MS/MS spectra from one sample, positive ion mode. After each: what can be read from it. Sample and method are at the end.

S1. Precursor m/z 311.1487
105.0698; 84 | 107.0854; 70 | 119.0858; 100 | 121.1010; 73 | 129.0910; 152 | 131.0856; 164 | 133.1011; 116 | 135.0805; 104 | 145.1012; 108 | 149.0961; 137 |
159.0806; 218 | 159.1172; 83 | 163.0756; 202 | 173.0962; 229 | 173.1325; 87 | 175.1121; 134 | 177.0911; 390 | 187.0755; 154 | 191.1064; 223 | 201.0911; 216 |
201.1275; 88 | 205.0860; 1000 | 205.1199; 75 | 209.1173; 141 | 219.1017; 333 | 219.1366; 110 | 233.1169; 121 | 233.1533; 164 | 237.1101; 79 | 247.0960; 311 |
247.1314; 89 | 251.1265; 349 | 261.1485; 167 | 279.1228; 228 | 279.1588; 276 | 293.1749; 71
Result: Ion C16H23O6+, likely [M+H]+ of C16H22O6; structure open. RT 9.0 min.
Annotated peaks: m/z 105.0698 C8H9+; m/z 107.0854 C8H11+; m/z 119.0858 C9H11+ (loss of C7H12O6); m/z 121.1010 C9H13+ (loss of C7H10O6); m/z 129.0910 C7H13O2+ (loss of C9H10O4); m/z 131.0856 C10H11+ (loss of C6H12O6); m/z 133.1011 C10H13+ (loss of C6H10O6); m/z 135.0805 C9H11O+ (loss of C7H12O5); m/z 145.1012 C11H13+ (loss of C5H10O6); m/z 149.0961 C10H13O+ (loss of C6H10O5); m/z 159.0806 C11H11O+ (loss of C5H12O5); m/z 159.1172 C12H15+ (loss of C4H8O6); m/z 163.0756 C10H11O2+ (loss of C6H12O4); m/z 173.0962 C12H13O+ (loss of C4H10O5); m/z 173.1325 C13H17+ (loss of C3H6O6); m/z 175.1121 C12H15O+ (loss of C4H8O5); m/z 177.0911 C11H13O2+ (loss of C5H10O4); m/z 191.1064 C12H15O2+ (loss of C4H8O4); m/z 201.0911 C13H13O2+ (loss of C3H10O4); m/z 201.1275 C14H17O+ (loss of C2H6O5); m/z 205.0860 C12H13O3+ (loss of C4H10O3); m/z 209.1173 C12H17O3+ (loss of C4H6O3); m/z 219.1017 C13H15O3+ (loss of C3H8O3); m/z 233.1169 C14H17O3+ (loss of C2H6O3); m/z 233.1533 C15H21O2+ (loss of CH2O4); m/z 247.0960 C14H15O4+ (loss of C2H8O2); m/z 279.1228 C15H19O5+ (loss of CH4O)

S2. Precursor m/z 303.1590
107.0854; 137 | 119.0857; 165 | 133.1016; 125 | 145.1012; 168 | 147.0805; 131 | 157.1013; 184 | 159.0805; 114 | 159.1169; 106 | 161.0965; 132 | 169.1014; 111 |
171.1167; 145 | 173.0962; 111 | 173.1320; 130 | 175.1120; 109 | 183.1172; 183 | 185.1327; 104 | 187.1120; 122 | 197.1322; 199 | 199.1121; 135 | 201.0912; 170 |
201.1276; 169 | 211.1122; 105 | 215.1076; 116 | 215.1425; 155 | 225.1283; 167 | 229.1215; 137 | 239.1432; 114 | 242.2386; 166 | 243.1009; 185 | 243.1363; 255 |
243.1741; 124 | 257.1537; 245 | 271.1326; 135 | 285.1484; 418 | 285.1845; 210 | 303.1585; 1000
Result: Ion formula C18H23O4+; adduct and structure open. RT 8.7 min.
Annotated peaks: m/z 107.0854 C8H11+ (loss of C10H12O4); m/z 119.0857 C9H11+ (loss of C9H12O4); m/z 133.1016 C10H13+ (loss of C8H10O4); m/z 145.1012 C11H13+ (loss of C7H10O4); m/z 147.0805 C10H11O+ (loss of C8H12O3); m/z 157.1013 C12H13+ (loss of C6H10O4); m/z 159.0805 C11H11O+ (loss of C7H12O3); m/z 159.1169 C12H15+ (loss of C6H8O4); m/z 161.0965 C11H13O+ (loss of C7H10O3); m/z 169.1014 C13H13+ (loss of C5H10O4); m/z 171.1167 C13H15+ (loss of C5H8O4); m/z 173.0962 C12H13O+ (loss of C6H10O3); m/z 173.1320 C13H17+ (loss of C5H6O4); m/z 175.1120 C12H15O+ (loss of C6H8O3); m/z 183.1172 C14H15+ (loss of C4H8O4); m/z 185.1327 C14H17+ (loss of C4H6O4); m/z 187.1120 C13H15O+ (loss of C5H8O3); m/z 197.1322 C15H17+ (loss of C3H6O4); m/z 199.1121 C14H15O+ (loss of C4H8O3); m/z 201.0912 C13H13O2+ (loss of C5H10O2); m/z 201.1276 C14H17O+ (loss of C4H6O3); m/z 211.1122 C15H15O+ (loss of C3H8O3); m/z 215.1076 C14H15O2+ (loss of C4H8O2); m/z 215.1425 C15H19O+ (loss of C3H4O3); m/z 225.1283 C16H17O+ (loss of C2H6O3); m/z 229.1215 C15H17O2+ (loss of C3H6O2); m/z 239.1432 C17H19O+ (loss of CH2O2 + H2O); m/z 243.1009 C15H15O3+ (loss of C3H8O); m/z 257.1537 C17H21O2+ (loss of CH2O2); m/z 271.1326 C17H19O3+ (loss of CH4O); m/z 285.1484 C18H21O3+ (loss of H2O); m/z 303.1585 C18H23O4+ (precursor)

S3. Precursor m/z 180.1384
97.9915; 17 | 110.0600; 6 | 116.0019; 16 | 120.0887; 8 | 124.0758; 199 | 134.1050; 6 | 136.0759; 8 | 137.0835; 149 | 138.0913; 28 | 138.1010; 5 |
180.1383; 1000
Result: Ion formula C11H18NO+; adduct and structure open. RT 8.7 min.
Annotated peaks: m/z 124.0758 C7H10NO+ (loss of C4H8); m/z 137.0835 C8H11NO+•; m/z 138.0913 C8H12NO+ (loss of C3H6); m/z 180.1383 C11H18NO+ (precursor)

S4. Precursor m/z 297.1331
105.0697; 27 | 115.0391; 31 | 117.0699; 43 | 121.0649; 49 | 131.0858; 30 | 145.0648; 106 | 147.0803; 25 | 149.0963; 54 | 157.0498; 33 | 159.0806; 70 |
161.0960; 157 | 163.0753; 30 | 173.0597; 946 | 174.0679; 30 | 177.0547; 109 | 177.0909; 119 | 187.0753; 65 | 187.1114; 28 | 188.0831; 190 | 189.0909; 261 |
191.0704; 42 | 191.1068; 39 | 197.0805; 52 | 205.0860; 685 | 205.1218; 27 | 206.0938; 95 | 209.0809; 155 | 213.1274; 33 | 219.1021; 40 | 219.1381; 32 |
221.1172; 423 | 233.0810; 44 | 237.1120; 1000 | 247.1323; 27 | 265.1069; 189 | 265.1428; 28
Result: Ion C15H21O6+, likely [M+H]+ of C15H20O6; structure open. RT 8.7 min.
Annotated peaks: m/z 117.0699 C9H9+ (loss of C6H12O6); m/z 121.0649 C8H9O+ (loss of C7H12O5); m/z 145.0648 C10H9O+ (loss of C5H12O5); m/z 149.0963 C10H13O+ (loss of C5H8O5); m/z 159.0806 C11H11O+ (loss of C4H10O5); m/z 161.0960 C11H13O+ (loss of C4H8O5); m/z 177.0547 C10H9O3+ (loss of C5H12O3); m/z 177.0909 C11H13O2+ (loss of C4H8O4); m/z 187.0753 C12H11O2+ (loss of C3H10O4); m/z 188.0831 C12H12O2+•; m/z 189.0909 C12H13O2+ (loss of C3H8O4); m/z 191.0704 C11H11O3+ (loss of C4H10O3); m/z 197.0805 C10H13O4+ (loss of C5H8O2); m/z 205.0860 C12H13O3+ (loss of C3H8O3); m/z 209.0809 C11H13O4+ (loss of C4H8O2); m/z 219.1021 C13H15O3+ (loss of C2H6O3); m/z 221.1172 C13H17O3+ (loss of C2H4O3); m/z 233.0810 C13H13O4+ (loss of C2H8O2); m/z 237.1120 C13H17O4+ (loss of C2H4O2); m/z 265.1069 C14H17O5+ (loss of CH4O)

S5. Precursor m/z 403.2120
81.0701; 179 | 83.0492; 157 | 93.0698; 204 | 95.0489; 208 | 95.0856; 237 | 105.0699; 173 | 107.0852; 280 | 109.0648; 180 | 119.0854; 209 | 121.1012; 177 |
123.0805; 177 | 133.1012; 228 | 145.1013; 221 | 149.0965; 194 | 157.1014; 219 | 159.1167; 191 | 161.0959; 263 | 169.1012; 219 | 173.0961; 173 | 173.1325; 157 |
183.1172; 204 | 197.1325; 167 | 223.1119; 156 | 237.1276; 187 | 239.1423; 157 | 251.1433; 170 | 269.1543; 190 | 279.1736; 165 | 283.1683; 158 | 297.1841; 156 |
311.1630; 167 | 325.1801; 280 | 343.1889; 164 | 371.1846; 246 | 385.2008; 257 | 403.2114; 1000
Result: Ion formula C23H31O6+; adduct and structure open. RT 8.8 min.
Annotated peaks: m/z 81.0701 C6H9+; m/z 83.0492 C5H7O+; m/z 93.0698 C7H9+; m/z 95.0489 C6H7O+; m/z 95.0856 C7H11+; m/z 105.0699 C8H9+; m/z 107.0852 C8H11+; m/z 109.0648 C7H9O+; m/z 119.0854 C9H11+; m/z 121.1012 C9H13+; m/z 123.0805 C8H11O+; m/z 133.1012 C10H13+; m/z 145.1013 C11H13+; m/z 149.0965 C10H13O+; m/z 157.1014 C12H13+; m/z 159.1167 C12H15+; m/z 161.0959 C11H13O+; m/z 169.1012 C13H13+; m/z 173.0961 C12H13O+; m/z 173.1325 C13H17+; m/z 183.1172 C14H15+; m/z 197.1325 C15H17+; m/z 223.1119 C16H15O+ (loss of C7H16O5); m/z 237.1276 C17H17O+ (loss of C6H14O5); m/z 239.1423 C17H19O+ (loss of C6H12O5); m/z 251.1433 C18H19O+ (loss of C5H12O5); m/z 269.1543 C18H21O2+ (loss of C5H10O4); m/z 279.1736 C20H23O+ (loss of C3H8O5); m/z 283.1683 C19H23O2+ (loss of C4H8O4); m/z 297.1841 C20H25O2+ (loss of C3H6O4); m/z 325.1801 C21H25O3+ (loss of C2H6O3); m/z 371.1846 C22H27O5+ (loss of CH4O); m/z 385.2008 C23H29O5+ (loss of H2O); m/z 403.2114 C23H31O6+ (precursor)

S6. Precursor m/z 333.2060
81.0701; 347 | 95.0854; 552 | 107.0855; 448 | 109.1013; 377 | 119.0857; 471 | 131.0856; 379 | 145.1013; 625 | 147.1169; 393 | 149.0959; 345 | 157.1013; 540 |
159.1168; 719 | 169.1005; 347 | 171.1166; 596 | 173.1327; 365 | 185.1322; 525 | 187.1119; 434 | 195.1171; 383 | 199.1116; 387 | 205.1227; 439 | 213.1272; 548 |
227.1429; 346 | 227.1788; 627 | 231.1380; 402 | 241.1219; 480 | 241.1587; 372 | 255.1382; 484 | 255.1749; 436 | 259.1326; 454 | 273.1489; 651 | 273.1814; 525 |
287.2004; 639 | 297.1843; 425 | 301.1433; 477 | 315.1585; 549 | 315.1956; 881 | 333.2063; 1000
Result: Ion formula C20H29O4+; adduct and structure open. RT 8.8 min.
Annotated peaks: m/z 81.0701 C6H9+; m/z 95.0854 C7H11+; m/z 107.0855 C8H11+; m/z 109.1013 C8H13+; m/z 119.0857 C9H11+; m/z 131.0856 C10H11+; m/z 145.1013 C11H13+ (loss of C9H16O4); m/z 147.1169 C11H15+ (loss of C9H14O4); m/z 149.0959 C10H13O+ (loss of C10H16O3); m/z 157.1013 C12H13+ (loss of C8H16O4); m/z 159.1168 C12H15+ (loss of C8H14O4); m/z 169.1005 C13H13+ (loss of C7H16O4); m/z 171.1166 C13H15+ (loss of C7H14O4); m/z 173.1327 C13H17+ (loss of C7H12O4); m/z 185.1322 C14H17+ (loss of C6H12O4); m/z 187.1119 C13H15O+ (loss of C7H14O3); m/z 199.1116 C14H15O+ (loss of C6H14O3); m/z 205.1227 C13H17O2+ (loss of C7H12O2); m/z 213.1272 C15H17O+ (loss of C5H12O3); m/z 227.1429 C16H19O+ (loss of C4H10O3); m/z 227.1788 C17H23+ (loss of C3H6O4); m/z 231.1380 C15H19O2+ (loss of C5H10O2); m/z 241.1587 C17H21O+ (loss of C3H8O3); m/z 255.1382 C17H19O2+ (loss of C3H10O2); m/z 255.1749 C18H23O+ (loss of C2H6O3); m/z 259.1326 C16H19O3+ (loss of C4H10O); m/z 273.1489 C17H21O3+ (loss of C3H8O); m/z 287.2004 C19H27O2+ (loss of CH2O2); m/z 297.1843 C20H25O2+ (loss of 2 H2O); m/z 315.1956 C20H27O3+ (loss of H2O); m/z 333.2063 C20H29O4+ (precursor)

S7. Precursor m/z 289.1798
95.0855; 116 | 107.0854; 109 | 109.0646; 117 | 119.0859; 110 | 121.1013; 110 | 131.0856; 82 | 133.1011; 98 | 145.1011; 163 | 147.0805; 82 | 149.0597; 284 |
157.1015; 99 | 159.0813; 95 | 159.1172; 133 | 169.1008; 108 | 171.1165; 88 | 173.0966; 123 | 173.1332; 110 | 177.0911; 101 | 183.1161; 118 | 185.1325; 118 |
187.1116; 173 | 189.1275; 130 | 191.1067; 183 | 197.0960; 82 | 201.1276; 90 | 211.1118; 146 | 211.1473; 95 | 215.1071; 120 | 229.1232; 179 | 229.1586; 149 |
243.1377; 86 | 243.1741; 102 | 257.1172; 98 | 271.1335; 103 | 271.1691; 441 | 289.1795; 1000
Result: Ion formula C18H25O3+; adduct and structure open. RT 9.0 min.
Annotated peaks: m/z 95.0855 C7H11+ (loss of C11H14O3); m/z 107.0854 C8H11+ (loss of C10H14O3); m/z 109.0646 C7H9O+ (loss of C11H16O2); m/z 119.0859 C9H11+ (loss of C9H14O3); m/z 121.1013 C9H13+ (loss of C9H12O3); m/z 131.0856 C10H11+ (loss of C8H14O3); m/z 133.1011 C10H13+ (loss of C8H12O3); m/z 145.1011 C11H13+ (loss of C7H12O3); m/z 147.0805 C10H11O+ (loss of C8H14O2); m/z 149.0597 C9H9O2+ (loss of C9H16O); m/z 157.1015 C12H13+ (loss of C6H12O3); m/z 159.0813 C11H11O+ (loss of C7H14O2); m/z 159.1172 C12H15+ (loss of C6H10O3); m/z 169.1008 C13H13+ (loss of C5H12O3); m/z 171.1165 C13H15+ (loss of C5H10O3); m/z 173.0966 C12H13O+ (loss of C6H12O2); m/z 173.1332 C13H17+ (loss of C5H8O3); m/z 177.0911 C11H13O2+ (loss of C7H12O); m/z 183.1161 C14H15+ (loss of C4H10O3); m/z 185.1325 C14H17+ (loss of C4H8O3); m/z 187.1116 C13H15O+ (loss of C5H10O2); m/z 189.1275 C13H17O+ (loss of C5H8O2); m/z 191.1067 C12H15O2+ (loss of C6H10O); m/z 201.1276 C14H17O+ (loss of C4H8O2); m/z 211.1118 C15H15O+ (loss of C3H10O2); m/z 211.1473 C16H19+ (loss of C2H6O3); m/z 215.1071 C14H15O2+ (loss of C4H10O); m/z 229.1232 C15H17O2+ (loss of C3H8O); m/z 229.1586 C16H21O+ (loss of C2H4O2); m/z 243.1377 C16H19O2+ (loss of C2H6O); m/z 243.1741 C17H23O+ (loss of CH2O2); m/z 271.1691 C18H23O2+ (loss of H2O); m/z 289.1795 C18H25O3+ (precursor)

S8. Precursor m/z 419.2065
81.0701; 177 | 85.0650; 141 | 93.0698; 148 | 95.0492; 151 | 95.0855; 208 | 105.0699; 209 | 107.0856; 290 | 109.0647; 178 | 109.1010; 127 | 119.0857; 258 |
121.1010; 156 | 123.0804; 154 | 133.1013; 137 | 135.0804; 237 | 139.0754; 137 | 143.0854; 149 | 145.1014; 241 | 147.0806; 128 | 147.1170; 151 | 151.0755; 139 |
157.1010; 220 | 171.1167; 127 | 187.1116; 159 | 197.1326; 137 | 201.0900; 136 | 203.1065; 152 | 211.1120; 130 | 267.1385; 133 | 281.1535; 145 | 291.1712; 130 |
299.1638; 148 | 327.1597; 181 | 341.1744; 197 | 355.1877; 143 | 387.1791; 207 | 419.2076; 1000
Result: Ion C23H31O7+, likely [M+H]+ of C23H30O7; structure open. RT 8.8 min.
Annotated peaks: m/z 81.0701 C6H9+; m/z 85.0650 C5H9O+; m/z 93.0698 C7H9+; m/z 95.0492 C6H7O+; m/z 95.0855 C7H11+; m/z 105.0699 C8H9+; m/z 107.0856 C8H11+; m/z 109.0647 C7H9O+; m/z 109.1010 C8H13+; m/z 119.0857 C9H11+; m/z 121.1010 C9H13+; m/z 123.0804 C8H11O+; m/z 133.1013 C10H13+; m/z 135.0804 C9H11O+; m/z 139.0754 C8H11O2+; m/z 143.0854 C11H11+; m/z 145.1014 C11H13+; m/z 147.0806 C10H11O+; m/z 147.1170 C11H15+; m/z 151.0755 C9H11O2+; m/z 157.1010 C12H13+; m/z 171.1167 C13H15+; m/z 187.1116 C13H15O+; m/z 197.1326 C15H17+; m/z 203.1065 C13H15O2+; m/z 211.1120 C15H15O+; m/z 267.1385 C18H19O2+ (loss of C5H12O5); m/z 281.1535 C19H21O2+ (loss of C4H10O5); m/z 299.1638 C19H23O3+ (loss of C4H8O4); m/z 327.1597 C20H23O4+ (loss of C3H8O3); m/z 341.1744 C21H25O4+ (loss of C2H6O3); m/z 387.1791 C22H27O6+ (loss of CH4O); m/z 419.2076 C23H31O7+ (precursor)

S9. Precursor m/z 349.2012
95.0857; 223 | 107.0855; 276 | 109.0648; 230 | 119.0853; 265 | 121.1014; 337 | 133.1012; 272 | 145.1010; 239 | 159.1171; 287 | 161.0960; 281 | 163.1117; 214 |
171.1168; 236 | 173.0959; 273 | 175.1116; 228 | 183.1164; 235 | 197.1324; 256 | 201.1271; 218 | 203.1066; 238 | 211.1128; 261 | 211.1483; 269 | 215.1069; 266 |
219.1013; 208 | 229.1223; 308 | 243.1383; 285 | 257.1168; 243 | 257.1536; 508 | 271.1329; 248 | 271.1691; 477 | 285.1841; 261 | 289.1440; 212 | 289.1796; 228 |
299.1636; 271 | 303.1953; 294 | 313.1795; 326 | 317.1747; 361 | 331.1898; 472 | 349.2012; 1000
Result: Ion formula C20H29O5+; adduct and structure open. RT 8.8 min.
Annotated peaks: m/z 95.0857 C7H11+; m/z 107.0855 C8H11+; m/z 109.0648 C7H9O+; m/z 119.0853 C9H11+; m/z 121.1014 C9H13+; m/z 133.1012 C10H13+; m/z 145.1010 C11H13+; m/z 159.1171 C12H15+ (loss of C8H14O5); m/z 161.0960 C11H13O+ (loss of C9H16O4); m/z 163.1117 C11H15O+ (loss of C9H14O4); m/z 171.1168 C13H15+ (loss of C7H14O5); m/z 173.0959 C12H13O+ (loss of C8H16O4); m/z 175.1116 C12H15O+ (loss of C8H14O4); m/z 183.1164 C14H15+ (loss of C6H14O5); m/z 197.1324 C15H17+ (loss of C5H12O5); m/z 201.1271 C14H17O+ (loss of C6H12O4); m/z 203.1066 C13H15O2+ (loss of C7H14O3); m/z 211.1483 C16H19+ (loss of C4H10O5); m/z 215.1069 C14H15O2+ (loss of C6H14O3); m/z 219.1013 C13H15O3+ (loss of C7H14O2); m/z 229.1223 C15H17O2+ (loss of C5H12O3); m/z 243.1383 C16H19O2+ (loss of C4H10O3); m/z 257.1536 C17H21O2+ (loss of C3H8O3); m/z 271.1329 C17H19O3+ (loss of C3H10O2); m/z 271.1691 C18H23O2+ (loss of C2H6O3); m/z 285.1841 C19H25O2+ (loss of CH2O2 + H2O); m/z 289.1440 C17H21O4+ (loss of C3H8O); m/z 289.1796 C18H25O3+ (loss of C2H4O2); m/z 299.1636 C19H23O3+ (loss of CH6O2); m/z 303.1953 C19H27O3+ (loss of CH2O2); m/z 313.1795 C20H25O3+ (loss of 2 H2O); m/z 317.1747 C19H25O4+ (loss of CH4O); m/z 331.1898 C20H27O4+ (loss of H2O); m/z 349.2012 C20H29O5+ (precursor)

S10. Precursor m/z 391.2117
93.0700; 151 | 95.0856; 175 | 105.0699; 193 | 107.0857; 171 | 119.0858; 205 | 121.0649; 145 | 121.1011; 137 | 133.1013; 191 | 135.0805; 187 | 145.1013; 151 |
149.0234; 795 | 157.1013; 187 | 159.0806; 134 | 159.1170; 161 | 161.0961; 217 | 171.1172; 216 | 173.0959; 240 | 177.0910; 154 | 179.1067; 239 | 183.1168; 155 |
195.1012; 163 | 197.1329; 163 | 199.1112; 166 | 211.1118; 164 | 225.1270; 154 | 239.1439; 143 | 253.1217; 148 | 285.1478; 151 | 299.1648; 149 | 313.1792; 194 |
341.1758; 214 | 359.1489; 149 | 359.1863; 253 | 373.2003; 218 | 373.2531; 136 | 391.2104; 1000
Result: Ion formula C22H31O6+; adduct and structure open. RT 8.8 min.
Annotated peaks: m/z 93.0700 C7H9+; m/z 95.0856 C7H11+; m/z 105.0699 C8H9+; m/z 107.0857 C8H11+; m/z 119.0858 C9H11+; m/z 121.0649 C8H9O+; m/z 121.1011 C9H13+; m/z 133.1013 C10H13+; m/z 135.0805 C9H11O+; m/z 145.1013 C11H13+; m/z 149.0234 C8H5O3+; m/z 157.1013 C12H13+; m/z 159.0806 C11H11O+; m/z 159.1170 C12H15+; m/z 161.0961 C11H13O+; m/z 171.1172 C13H15+; m/z 173.0959 C12H13O+; m/z 177.0910 C11H13O2+; m/z 179.1067 C11H15O2+; m/z 183.1168 C14H15+; m/z 195.1012 C11H15O3+ (loss of C11H16O3); m/z 197.1329 C15H17+ (loss of C7H14O6); m/z 199.1112 C14H15O+ (loss of C8H16O5); m/z 211.1118 C15H15O+ (loss of C7H16O5); m/z 225.1270 C16H17O+ (loss of C6H14O5); m/z 239.1439 C17H19O+ (loss of C5H12O5); m/z 285.1478 C18H21O3+ (loss of C4H10O3); m/z 299.1648 C19H23O3+ (loss of C3H8O3); m/z 313.1792 C20H25O3+ (loss of C2H6O3); m/z 341.1758 C21H25O4+ (loss of CH6O2); m/z 359.1863 C21H27O5+ (loss of CH4O); m/z 373.2003 C22H29O5+ (loss of H2O); m/z 391.2104 C22H31O6+ (precursor)

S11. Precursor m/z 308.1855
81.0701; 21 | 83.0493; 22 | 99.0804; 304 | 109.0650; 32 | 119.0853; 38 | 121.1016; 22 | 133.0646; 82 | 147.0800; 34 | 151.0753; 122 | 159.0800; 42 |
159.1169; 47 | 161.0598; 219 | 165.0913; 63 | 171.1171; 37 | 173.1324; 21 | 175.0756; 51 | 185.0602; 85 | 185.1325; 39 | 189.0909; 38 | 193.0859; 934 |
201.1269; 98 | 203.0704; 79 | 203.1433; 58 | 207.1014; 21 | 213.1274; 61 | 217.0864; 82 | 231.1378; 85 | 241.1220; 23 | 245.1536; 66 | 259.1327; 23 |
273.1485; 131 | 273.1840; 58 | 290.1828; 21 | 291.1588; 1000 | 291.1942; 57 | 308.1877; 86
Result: Ion C17H26NO4+, likely [M+NH4]+ of C17H22O4; structure open. RT 8.9 min.
Annotated peaks: m/z 99.0804 C6H11O+; m/z 133.0646 C9H9O+ (loss of C8H17NO3); m/z 151.0753 C9H11O2+ (loss of C8H15NO2); m/z 159.0800 C11H11O+ (loss of C6H15NO3); m/z 159.1169 C12H15+ (loss of C5H11NO4); m/z 161.0598 C10H9O2+ (loss of C7H17NO2); m/z 165.0913 C10H13O2+ (loss of C7H13NO2); m/z 175.0756 C11H11O2+ (loss of C6H15NO2); m/z 193.0859 C11H13O3+ (loss of C6H13NO); m/z 201.1269 C14H17O+ (loss of C3H9NO3); m/z 203.1433 C14H19O+ (loss of C3H7NO3); m/z 213.1274 C15H17O+ (loss of C2H9NO3); m/z 231.1378 C15H19O2+ (loss of C2H7NO2); m/z 245.1536 C16H21O2+ (loss of CH5NO2); m/z 273.1485 C17H21O3+ (loss of H2O + NH3); m/z 291.1588 C17H23O4+ (loss of NH3); m/z 308.1877 C17H26NO4+ (precursor)

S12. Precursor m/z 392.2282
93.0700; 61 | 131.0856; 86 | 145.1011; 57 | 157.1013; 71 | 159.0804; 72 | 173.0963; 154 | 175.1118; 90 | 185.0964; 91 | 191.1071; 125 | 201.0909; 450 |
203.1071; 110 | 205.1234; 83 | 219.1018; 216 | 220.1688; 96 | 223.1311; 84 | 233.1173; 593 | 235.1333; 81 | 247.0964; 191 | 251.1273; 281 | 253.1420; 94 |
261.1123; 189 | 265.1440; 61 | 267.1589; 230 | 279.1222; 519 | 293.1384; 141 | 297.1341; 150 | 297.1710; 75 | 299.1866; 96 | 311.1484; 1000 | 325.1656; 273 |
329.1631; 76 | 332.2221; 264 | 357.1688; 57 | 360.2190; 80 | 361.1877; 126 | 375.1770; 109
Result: Ion C18H34NO8+, likely [M+NH4]+ of C18H30O8; structure open. RT 8.9 min.
Annotated peaks: m/z 93.0700 C7H9+; m/z 131.0856 C10H11+; m/z 145.1011 C11H13+; m/z 157.1013 C12H13+; m/z 159.0804 C11H11O+; m/z 173.0963 C12H13O+; m/z 175.1118 C12H15O+; m/z 185.0964 C13H13O+; m/z 191.1071 C12H15O2+; m/z 201.0909 C13H13O2+ (loss of C5H21NO6); m/z 203.1071 C13H15O2+ (loss of C5H19NO6); m/z 261.1123 C15H17O4+ (loss of C3H17NO4); m/z 265.1440 C15H21O4+ (loss of C3H13NO4); m/z 267.1589 C15H23O4+ (loss of C3H11NO4); m/z 279.1222 C15H19O5+ (loss of C3H15NO3); m/z 293.1384 C16H21O5+ (loss of C2H13NO3); m/z 297.1341 C15H21O6+ (loss of C3H13NO2); m/z 299.1866 C16H27O5+ (loss of C2H7NO3); m/z 311.1484 C16H23O6+ (loss of C2H11NO2); m/z 325.1656 C17H25O6+ (loss of CH9NO2)
Chance of each structure for C18H30O8 [M+NH4]+: tetramethyl decane-1,1,10,10-tetracarboxylate, COC(=O)C(CCCCCCCCC(C(=O)OC)C(=O)OC)C(=O)OC: 10%; tetramethyl decane-1,5,6,10-tetracarboxylate, COC(=O)CCCCC(C(=O)OC)C(CCCCC(=O)OC)C(=O)OC: 5%; not listed: 85%

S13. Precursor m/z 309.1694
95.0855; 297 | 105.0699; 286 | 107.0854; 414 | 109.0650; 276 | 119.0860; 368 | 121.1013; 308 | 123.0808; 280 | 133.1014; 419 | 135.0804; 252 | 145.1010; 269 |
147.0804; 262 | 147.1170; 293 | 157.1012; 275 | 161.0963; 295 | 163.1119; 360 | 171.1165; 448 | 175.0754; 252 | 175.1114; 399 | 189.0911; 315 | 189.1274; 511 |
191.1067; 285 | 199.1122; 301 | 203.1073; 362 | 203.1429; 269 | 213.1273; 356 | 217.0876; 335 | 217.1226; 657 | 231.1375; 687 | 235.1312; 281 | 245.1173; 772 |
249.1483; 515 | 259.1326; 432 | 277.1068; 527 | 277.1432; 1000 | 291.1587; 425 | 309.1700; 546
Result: Ion formula C17H25O5+; adduct and structure open. RT 8.8 min.
Annotated peaks: m/z 95.0855 C7H11+; m/z 105.0699 C8H9+; m/z 107.0854 C8H11+; m/z 109.0650 C7H9O+; m/z 119.0860 C9H11+ (loss of C8H14O5); m/z 121.1013 C9H13+ (loss of C8H12O5); m/z 123.0808 C8H11O+ (loss of C9H14O4); m/z 133.1014 C10H13+ (loss of C7H12O5); m/z 135.0804 C9H11O+ (loss of C8H14O4); m/z 145.1010 C11H13+ (loss of C6H12O5); m/z 147.0804 C10H11O+ (loss of C7H14O4); m/z 147.1170 C11H15+ (loss of C6H10O5); m/z 157.1012 C12H13+ (loss of C5H12O5); m/z 161.0963 C11H13O+ (loss of C6H12O4); m/z 163.1119 C11H15O+ (loss of C6H10O4); m/z 171.1165 C13H15+ (loss of C4H10O5); m/z 175.0754 C11H11O2+ (loss of C6H14O3); m/z 175.1114 C12H15O+ (loss of C5H10O4); m/z 189.0911 C12H13O2+ (loss of C5H12O3); m/z 189.1274 C13H17O+ (loss of C4H8O4); m/z 191.1067 C12H15O2+ (loss of C5H10O3); m/z 199.1122 C14H15O+ (loss of C3H10O4); m/z 203.1073 C13H15O2+ (loss of C4H10O3); m/z 203.1429 C14H19O+ (loss of C3H6O4); m/z 213.1273 C15H17O+ (loss of C2H8O4); m/z 217.1226 C14H17O2+ (loss of C3H8O3); m/z 231.1375 C15H19O2+ (loss of C2H6O3); m/z 245.1173 C15H17O3+ (loss of C2H8O2); m/z 249.1483 C15H21O3+ (loss of C2H4O2); m/z 259.1326 C16H19O3+ (loss of CH6O2); m/z 277.1432 C16H21O4+ (loss of CH4O); m/z 291.1587 C17H23O4+ (loss of H2O); m/z 309.1700 C17H25O5+ (precursor)

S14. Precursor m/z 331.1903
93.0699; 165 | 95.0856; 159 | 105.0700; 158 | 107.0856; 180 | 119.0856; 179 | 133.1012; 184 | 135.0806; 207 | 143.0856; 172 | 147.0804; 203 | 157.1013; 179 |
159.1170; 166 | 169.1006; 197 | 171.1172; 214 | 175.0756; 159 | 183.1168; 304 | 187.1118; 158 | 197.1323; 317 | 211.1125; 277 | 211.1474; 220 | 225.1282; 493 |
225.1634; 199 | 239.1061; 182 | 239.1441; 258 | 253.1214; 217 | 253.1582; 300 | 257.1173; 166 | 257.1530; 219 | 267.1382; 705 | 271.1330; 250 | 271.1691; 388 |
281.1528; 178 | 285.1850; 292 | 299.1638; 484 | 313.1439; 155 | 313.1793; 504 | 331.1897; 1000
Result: Ion formula C20H27O4+; adduct and structure open. RT 8.8 min.
Annotated peaks: m/z 93.0699 C7H9+; m/z 95.0856 C7H11+; m/z 105.0700 C8H9+; m/z 107.0856 C8H11+; m/z 119.0856 C9H11+; m/z 133.1012 C10H13+ (loss of C10H14O4); m/z 135.0806 C9H11O+ (loss of C11H16O3); m/z 143.0856 C11H11+ (loss of C9H16O4); m/z 147.0804 C10H11O+ (loss of C10H16O3); m/z 157.1013 C12H13+ (loss of C8H14O4); m/z 159.1170 C12H15+ (loss of C8H12O4); m/z 169.1006 C13H13+ (loss of C7H14O4); m/z 171.1172 C13H15+ (loss of C7H12O4); m/z 175.0756 C11H11O2+ (loss of C9H16O2); m/z 183.1168 C14H15+ (loss of C6H12O4); m/z 187.1118 C13H15O+ (loss of C7H12O3); m/z 197.1323 C15H17+ (loss of C5H10O4); m/z 211.1125 C15H15O+ (loss of C5H12O3); m/z 211.1474 C16H19+ (loss of C4H8O4); m/z 225.1282 C16H17O+ (loss of C4H10O3); m/z 225.1634 C17H21+ (loss of C3H6O4); m/z 239.1441 C17H19O+ (loss of C3H8O3); m/z 253.1214 C17H17O2+ (loss of C3H10O2); m/z 253.1582 C18H21O+ (loss of C2H6O3); m/z 257.1173 C16H17O3+ (loss of C4H10O); m/z 257.1530 C17H21O2+ (loss of C3H6O2); m/z 267.1382 C18H19O2+ (loss of C2H8O2); m/z 271.1330 C17H19O3+ (loss of C3H8O); m/z 271.1691 C18H23O2+ (loss of C2H4O2); m/z 281.1528 C19H21O2+ (loss of CH6O2); m/z 285.1850 C19H25O2+ (loss of CH2O2); m/z 299.1638 C19H23O3+ (loss of CH4O); m/z 313.1793 C20H25O3+ (loss of H2O); m/z 331.1897 C20H27O4+ (precursor)

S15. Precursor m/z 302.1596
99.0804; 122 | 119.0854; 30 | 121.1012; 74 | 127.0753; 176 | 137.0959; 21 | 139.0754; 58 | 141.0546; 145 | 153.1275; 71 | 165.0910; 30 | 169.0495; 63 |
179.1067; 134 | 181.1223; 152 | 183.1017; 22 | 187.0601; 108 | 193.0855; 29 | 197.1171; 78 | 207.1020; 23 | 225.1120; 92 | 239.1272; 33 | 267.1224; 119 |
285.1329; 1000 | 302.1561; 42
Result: Ion C14H24NO6+, likely [M+NH4]+ of C14H20O6; structure open. RT 8.9 min.
Annotated peaks: m/z 99.0804 C6H11O+; m/z 121.1012 C9H13+ (loss of C5H11NO6); m/z 127.0753 C7H11O2+ (loss of C7H13NO4); m/z 139.0754 C8H11O2+ (loss of C6H13NO4); m/z 141.0546 C7H9O3+ (loss of C7H15NO3); m/z 153.1275 C10H17O+ (loss of C4H7NO5); m/z 169.0495 C8H9O4+ (loss of C6H15NO2); m/z 179.1067 C11H15O2+ (loss of C3H9NO4); m/z 181.1223 C11H17O2+ (loss of C3H7NO4); m/z 187.0601 C8H11O5+ (loss of C6H13NO); m/z 197.1171 C11H17O3+ (loss of C3H7NO3); m/z 225.1120 C12H17O4+ (loss of C2H7NO2); m/z 267.1224 C14H19O5+ (loss of H2O + NH3); m/z 285.1329 C14H21O6+ (loss of NH3)

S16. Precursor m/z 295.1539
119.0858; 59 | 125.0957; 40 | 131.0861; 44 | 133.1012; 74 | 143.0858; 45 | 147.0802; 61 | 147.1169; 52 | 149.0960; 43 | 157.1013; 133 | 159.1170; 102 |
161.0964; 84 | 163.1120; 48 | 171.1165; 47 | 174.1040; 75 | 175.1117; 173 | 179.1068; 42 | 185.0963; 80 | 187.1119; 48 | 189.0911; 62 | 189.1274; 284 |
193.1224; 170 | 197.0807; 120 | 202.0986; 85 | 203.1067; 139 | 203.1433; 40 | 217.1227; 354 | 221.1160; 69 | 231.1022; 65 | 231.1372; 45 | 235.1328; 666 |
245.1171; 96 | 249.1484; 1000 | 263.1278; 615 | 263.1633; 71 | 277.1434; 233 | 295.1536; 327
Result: Ion C16H23O5+, likely [M+H]+ of C16H22O5; structure open. RT 9.0 min.
Annotated peaks: m/z 119.0858 C9H11+ (loss of C7H12O5); m/z 131.0861 C10H11+ (loss of C6H12O5); m/z 133.1012 C10H13+ (loss of C6H10O5); m/z 143.0858 C11H11+ (loss of C5H12O5); m/z 147.0802 C10H11O+ (loss of C6H12O4); m/z 147.1169 C11H15+ (loss of C5H8O5); m/z 149.0960 C10H13O+ (loss of C6H10O4); m/z 157.1013 C12H13+ (loss of C4H10O5); m/z 159.1170 C12H15+ (loss of C4H8O5); m/z 161.0964 C11H13O+ (loss of C5H10O4); m/z 163.1120 C11H15O+ (loss of C5H8O4); m/z 171.1165 C13H15+ (loss of C3H8O5); m/z 175.1117 C12H15O+ (loss of C4H8O4); m/z 179.1068 C11H15O2+ (loss of C5H8O3); m/z 185.0963 C13H13O+ (loss of C3H10O4); m/z 187.1119 C13H15O+ (loss of C3H8O4); m/z 189.0911 C12H13O2+ (loss of C4H10O3); m/z 189.1274 C13H17O+ (loss of C3H6O4); m/z 193.1224 C12H17O2+ (loss of C4H6O3); m/z 197.0807 C10H13O4+ (loss of C6H10O); m/z 203.1067 C13H15O2+ (loss of C3H8O3); m/z 217.1227 C14H17O2+ (loss of C2H6O3); m/z 231.1022 C14H15O3+ (loss of C2H8O2); m/z 231.1372 C15H19O2+ (loss of CH2O2 + H2O); m/z 235.1328 C14H19O3+ (loss of C2H4O2); m/z 245.1171 C15H17O3+ (loss of CH6O2); m/z 249.1484 C15H21O3+ (loss of CH2O2); m/z 263.1278 C15H19O4+ (loss of CH4O); m/z 277.1434 C16H21O4+ (loss of H2O); m/z 295.1536 C16H23O5+ (precursor)

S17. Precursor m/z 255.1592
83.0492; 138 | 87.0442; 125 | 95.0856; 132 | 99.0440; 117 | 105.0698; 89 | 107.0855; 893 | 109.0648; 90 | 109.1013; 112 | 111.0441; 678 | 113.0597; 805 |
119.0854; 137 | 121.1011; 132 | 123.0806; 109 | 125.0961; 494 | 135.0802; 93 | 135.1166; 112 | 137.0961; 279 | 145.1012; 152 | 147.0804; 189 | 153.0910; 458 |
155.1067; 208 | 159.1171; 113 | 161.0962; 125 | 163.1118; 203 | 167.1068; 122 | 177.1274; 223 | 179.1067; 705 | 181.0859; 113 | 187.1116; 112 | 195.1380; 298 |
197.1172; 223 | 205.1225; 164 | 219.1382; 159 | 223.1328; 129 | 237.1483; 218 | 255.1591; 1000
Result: Ion formula C14H23O4+; adduct and structure open. RT 9.0 min.
Annotated peaks: m/z 83.0492 C5H7O+ (loss of C9H16O3); m/z 87.0442 C4H7O2+ (loss of C10H16O2); m/z 95.0856 C7H11+ (loss of C7H12O4); m/z 99.0440 C5H7O2+ (loss of C9H16O2); m/z 105.0698 C8H9+ (loss of C6H14O4); m/z 107.0855 C8H11+ (loss of C6H12O4); m/z 109.0648 C7H9O+ (loss of C7H14O3); m/z 109.1013 C8H13+ (loss of C6H10O4); m/z 111.0441 C6H7O2+ (loss of C8H16O2); m/z 113.0597 C6H9O2+ (loss of C8H14O2); m/z 119.0854 C9H11+ (loss of C5H12O4); m/z 121.1011 C9H13+ (loss of C5H10O4); m/z 123.0806 C8H11O+ (loss of C6H12O3); m/z 125.0961 C8H13O+ (loss of C6H10O3); m/z 135.0802 C9H11O+ (loss of C5H12O3); m/z 135.1166 C10H15+ (loss of C4H8O4); m/z 137.0961 C9H13O+ (loss of C5H10O3); m/z 145.1012 C11H13+ (loss of C3H10O4); m/z 153.0910 C9H13O2+ (loss of C5H10O2); m/z 155.1067 C9H15O2+ (loss of C5H8O2); m/z 159.1171 C12H15+ (loss of C2H8O4); m/z 161.0962 C11H13O+ (loss of C3H10O3); m/z 163.1118 C11H15O+ (loss of C3H8O3); m/z 167.1068 C10H15O2+ (loss of C4H8O2); m/z 177.1274 C12H17O+ (loss of C2H6O3); m/z 179.1067 C11H15O2+ (loss of C3H8O2); m/z 181.0859 C10H13O3+ (loss of C4H10O); m/z 187.1116 C13H15O+ (loss of CH8O3); m/z 195.1380 C12H19O2+ (loss of C2H4O2); m/z 197.1172 C11H17O3+ (loss of C3H6O); m/z 205.1225 C13H17O2+ (loss of CH6O2); m/z 219.1382 C14H19O2+ (loss of 2 H2O); m/z 223.1328 C13H19O3+ (loss of CH4O); m/z 237.1483 C14H21O3+ (loss of H2O); m/z 255.1591 C14H23O4+ (precursor)

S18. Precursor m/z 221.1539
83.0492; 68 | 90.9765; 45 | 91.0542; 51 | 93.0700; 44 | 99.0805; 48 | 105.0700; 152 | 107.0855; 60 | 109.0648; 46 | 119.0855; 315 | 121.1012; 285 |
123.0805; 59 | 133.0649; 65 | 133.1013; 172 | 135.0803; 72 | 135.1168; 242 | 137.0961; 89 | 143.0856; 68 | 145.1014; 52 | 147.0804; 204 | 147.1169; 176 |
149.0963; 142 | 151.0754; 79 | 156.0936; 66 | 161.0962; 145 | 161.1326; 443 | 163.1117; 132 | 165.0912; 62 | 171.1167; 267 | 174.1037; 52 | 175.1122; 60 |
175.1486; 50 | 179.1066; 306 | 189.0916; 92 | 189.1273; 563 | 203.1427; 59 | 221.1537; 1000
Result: Ion formula C14H21O2+; adduct and structure open. RT 9.0 min.
Annotated peaks: m/z 83.0492 C5H7O+ (loss of C9H14O); m/z 91.0542 C7H7+ (loss of C7H14O2); m/z 93.0700 C7H9+ (loss of C7H12O2); m/z 99.0805 C6H11O+ (loss of C8H10O); m/z 105.0700 C8H9+ (loss of C6H12O2); m/z 107.0855 C8H11+ (loss of C6H10O2); m/z 109.0648 C7H9O+ (loss of C7H12O); m/z 119.0855 C9H11+ (loss of C5H10O2); m/z 121.1012 C9H13+ (loss of C5H8O2); m/z 123.0805 C8H11O+ (loss of C6H10O); m/z 133.0649 C9H9O+ (loss of C5H12O); m/z 133.1013 C10H13+ (loss of C4H8O2); m/z 135.0803 C9H11O+ (loss of C5H10O); m/z 135.1168 C10H15+ (loss of C4H6O2); m/z 137.0961 C9H13O+ (loss of C5H8O); m/z 143.0856 C11H11+ (loss of C3H10O2); m/z 145.1014 C11H13+ (loss of C3H8O2); m/z 147.0804 C10H11O+ (loss of C4H10O); m/z 147.1169 C11H15+ (loss of C3H6O2); m/z 149.0963 C10H13O+ (loss of C4H8O); m/z 151.0754 C9H11O2+ (loss of C5H10); m/z 156.0936 C12H12+•; m/z 161.0962 C11H13O+ (loss of C3H8O); m/z 161.1326 C12H17+ (loss of C2H4O2); m/z 163.1117 C11H15O+ (loss of C3H6O); m/z 165.0912 C10H13O2+ (loss of C4H8); m/z 171.1167 C13H15+ (loss of CH6O2); m/z 175.1122 C12H15O+ (loss of C2H6O); m/z 175.1486 C13H19+ (loss of CH2O2); m/z 179.1066 C11H15O2+ (loss of C3H6); m/z 189.1273 C13H17O+ (loss of CH4O); m/z 203.1427 C14H19O+ (loss of H2O); m/z 221.1537 C14H21O2+ (precursor)

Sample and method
Source given for the study: environmental samples
Mass spectrometer: Q Exactive
Preparation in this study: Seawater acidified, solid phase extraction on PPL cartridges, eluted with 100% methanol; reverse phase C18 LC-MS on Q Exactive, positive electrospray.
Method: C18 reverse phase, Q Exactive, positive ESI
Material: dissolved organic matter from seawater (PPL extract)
Extract: solid phase extraction (PPL), methanol
Project: Lab ETNP 2017 and 2018
